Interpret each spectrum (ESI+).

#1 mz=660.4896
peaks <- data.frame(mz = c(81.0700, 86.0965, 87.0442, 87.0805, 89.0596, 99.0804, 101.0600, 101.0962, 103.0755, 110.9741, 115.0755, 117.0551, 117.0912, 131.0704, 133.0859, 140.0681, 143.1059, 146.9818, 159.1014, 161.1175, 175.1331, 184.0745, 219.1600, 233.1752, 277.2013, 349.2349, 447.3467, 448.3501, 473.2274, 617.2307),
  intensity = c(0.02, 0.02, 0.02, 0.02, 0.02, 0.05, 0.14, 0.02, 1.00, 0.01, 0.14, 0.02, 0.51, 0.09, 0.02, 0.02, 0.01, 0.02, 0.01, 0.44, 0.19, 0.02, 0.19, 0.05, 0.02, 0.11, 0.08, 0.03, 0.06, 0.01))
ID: Likely formula C32H66O12 ([M+NH4]+, ion C32H70NO12+). Confidence 0.98. tR 9.1 min.
Ranked candidates for C32H66O12 [M+NH4]+: CC(O)COC(C)COC(C)COC(C)COC(C)COC(C)COC(C)COC(C)COC(C)COC(C)COCCO (in silico): 0.08; CC(CO)OCC(C)OCC(C)OCC(C)OCC(C)OCC(C)OCC(C)OCC(C)OCC(C)OCC(C)OCCO (in silico): 0.06; CCOCC(O)COC(C)COC(C)COC(C)COC(C)COC(C)COC(C)COC(C)COC(C)COC(C)CO: 0.04; other: 0.82
Peaks: 99.0804 C6H11O+; 101.0600 C5H9O2+; 103.0755 C5H11O2+; 115.0755 C6H11O2+; 117.0912 C6H13O2+; 131.0704 C6H11O3+; 161.1175 C8H17O3+; 175.1331 C9H19O3+; 219.1600 C11H23O4+; 233.1752 C12H25O4+

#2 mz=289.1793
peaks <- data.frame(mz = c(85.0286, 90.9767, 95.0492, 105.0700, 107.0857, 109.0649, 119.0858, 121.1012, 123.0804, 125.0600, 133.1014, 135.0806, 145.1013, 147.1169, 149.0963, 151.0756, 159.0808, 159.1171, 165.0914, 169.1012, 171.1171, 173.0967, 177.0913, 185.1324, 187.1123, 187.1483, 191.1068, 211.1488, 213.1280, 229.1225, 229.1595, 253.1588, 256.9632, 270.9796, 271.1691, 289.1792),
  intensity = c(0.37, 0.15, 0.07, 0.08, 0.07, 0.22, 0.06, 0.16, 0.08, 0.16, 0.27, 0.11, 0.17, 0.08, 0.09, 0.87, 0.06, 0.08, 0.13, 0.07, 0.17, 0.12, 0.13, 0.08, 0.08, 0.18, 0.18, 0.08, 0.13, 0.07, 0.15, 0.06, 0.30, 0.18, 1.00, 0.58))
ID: Ion formula C18H25O3+; adduct and structure open. Confidence 1.00. tR 8.7 min.
Peaks: 85.0286 C4H5O2+; 95.0492 C6H7O+; 105.0700 C8H9+; 107.0857 C8H11+; 109.0649 C7H9O+; 119.0858 C9H11+; 121.1012 C9H13+; 123.0804 C8H11O+; 125.0600 C7H9O2+; 133.1014 C10H13+; 135.0806 C9H11O+; 145.1013 C11H13+; 147.1169 C11H15+; 149.0963 C10H13O+; 151.0756 C9H11O2+; 159.0808 C11H11O+; 159.1171 C12H15+; 165.0914 C10H13O2+; 169.1012 C13H13+; 171.1171 C13H15+; 173.0967 C12H13O+; 177.0913 C11H13O2+; 185.1324 C14H17+; 187.1123 C13H15O+; 187.1483 C14H19+; 191.1068 C12H15O2+; 211.1488 C16H19+; 213.1280 C15H17O+; 229.1225 C15H17O2+; 229.1595 C16H21O+; 253.1588 C18H21O+; 271.1691 C18H23O2+; 289.1792 precursor

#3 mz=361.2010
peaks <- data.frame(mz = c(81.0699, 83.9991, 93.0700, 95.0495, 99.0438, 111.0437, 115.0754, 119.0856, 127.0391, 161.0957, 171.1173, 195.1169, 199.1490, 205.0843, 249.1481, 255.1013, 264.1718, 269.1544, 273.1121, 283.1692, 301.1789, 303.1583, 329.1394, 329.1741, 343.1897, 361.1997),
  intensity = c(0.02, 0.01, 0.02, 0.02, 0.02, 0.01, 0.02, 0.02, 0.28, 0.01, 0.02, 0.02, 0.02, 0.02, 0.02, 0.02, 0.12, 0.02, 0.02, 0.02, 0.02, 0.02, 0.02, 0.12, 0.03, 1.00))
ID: Ion formula C21H29O5+; adduct and structure open. Confidence 0.99. tR 8.8 min.
Peaks: 81.0699 C6H9+; 93.0700 C7H9+; 95.0495 C6H7O+; 99.0438 C5H7O2+; 111.0437 C6H7O2+; 115.0754 C6H11O2+; 119.0856 C9H11+; 127.0391 C6H7O3+; 161.0957 C11H13O+; 171.1173 C13H15+; 195.1169 C15H15+; 199.1490 C15H19+; 249.1481 C15H21O3+; 264.1718 C16H24O3+•; 269.1544 C18H21O2+; 273.1121 C16H17O4+; 283.1692 C19H23O2+; 301.1789 C19H25O3+; 303.1583 C18H23O4+; 329.1741 C20H25O4+; 343.1897 C21H27O4+; 361.1997 precursor

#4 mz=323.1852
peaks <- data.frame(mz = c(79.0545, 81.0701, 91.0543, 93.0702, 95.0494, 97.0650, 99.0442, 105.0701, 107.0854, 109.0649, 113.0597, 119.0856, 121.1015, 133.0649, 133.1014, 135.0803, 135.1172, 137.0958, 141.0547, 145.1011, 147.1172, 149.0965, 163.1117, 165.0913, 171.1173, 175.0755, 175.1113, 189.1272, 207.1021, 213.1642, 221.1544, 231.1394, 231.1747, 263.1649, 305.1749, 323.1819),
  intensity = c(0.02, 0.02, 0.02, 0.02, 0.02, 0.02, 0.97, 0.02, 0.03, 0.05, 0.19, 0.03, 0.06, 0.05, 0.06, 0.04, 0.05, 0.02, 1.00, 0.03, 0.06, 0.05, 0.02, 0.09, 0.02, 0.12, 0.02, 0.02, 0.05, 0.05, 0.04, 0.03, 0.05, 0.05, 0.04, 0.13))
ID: Ion formula probably C18H27O5+. Confidence 0.79. tR 8.8 min.
Peaks: 99.0442 C5H7O2+; 109.0649 C7H9O+; 113.0597 C6H9O2+; 121.1015 C9H13+; 133.0649 C9H9O+; 133.1014 C10H13+; 135.0803 C9H11O+; 135.1172 C10H15+; 141.0547 C7H9O3+; 147.1172 C11H15+; 149.0965 C10H13O+; 165.0913 C10H13O2+; 175.0755 C11H11O2+; 207.1021 C12H15O3+; 213.1642 C16H21+; 221.1544 C14H21O2+; 231.1747 C16H23O+; 263.1649 C16H23O3+; 305.1749 C18H25O4+; 323.1819 precursor

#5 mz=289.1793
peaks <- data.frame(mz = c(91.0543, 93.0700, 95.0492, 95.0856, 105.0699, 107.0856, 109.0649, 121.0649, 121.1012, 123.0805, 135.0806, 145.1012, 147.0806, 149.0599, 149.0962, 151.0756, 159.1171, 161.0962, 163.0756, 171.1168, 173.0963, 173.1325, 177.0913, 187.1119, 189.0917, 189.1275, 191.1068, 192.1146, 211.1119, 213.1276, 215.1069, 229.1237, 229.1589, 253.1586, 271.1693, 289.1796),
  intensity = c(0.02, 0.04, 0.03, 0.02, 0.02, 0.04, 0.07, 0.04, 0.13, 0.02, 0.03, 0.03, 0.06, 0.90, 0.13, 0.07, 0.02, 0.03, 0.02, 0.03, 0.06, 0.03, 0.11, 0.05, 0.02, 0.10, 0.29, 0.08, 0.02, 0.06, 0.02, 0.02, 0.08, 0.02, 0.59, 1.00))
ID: Ion formula C18H25O3+; adduct and structure open. Confidence 1.00. tR 9.0 min.
Peaks: 93.0700 C7H9+; 107.0856 C8H11+; 109.0649 C7H9O+; 121.0649 C8H9O+; 121.1012 C9H13+; 147.0806 C10H11O+; 149.0599 C9H9O2+; 149.0962 C10H13O+; 151.0756 C9H11O2+; 173.0963 C12H13O+; 177.0913 C11H13O2+; 187.1119 C13H15O+; 189.1275 C13H17O+; 191.1068 C12H15O2+; 213.1276 C15H17O+; 229.1589 C16H21O+; 271.1693 C18H23O2+; 289.1796 precursor

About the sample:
Sample origin: Pseudo-nitzschia delicatissima
Instrument: Q-Exactive
Preparation in this study: Solid phase extraction (PPL) of water, eluted with methanol; reverse phase C18 LC-MS, Q Exactive, positive electrospray.
Extract: unfiltered
Material: culture dissolved organic matter
Project: Pseudonitzschia Metabolomes
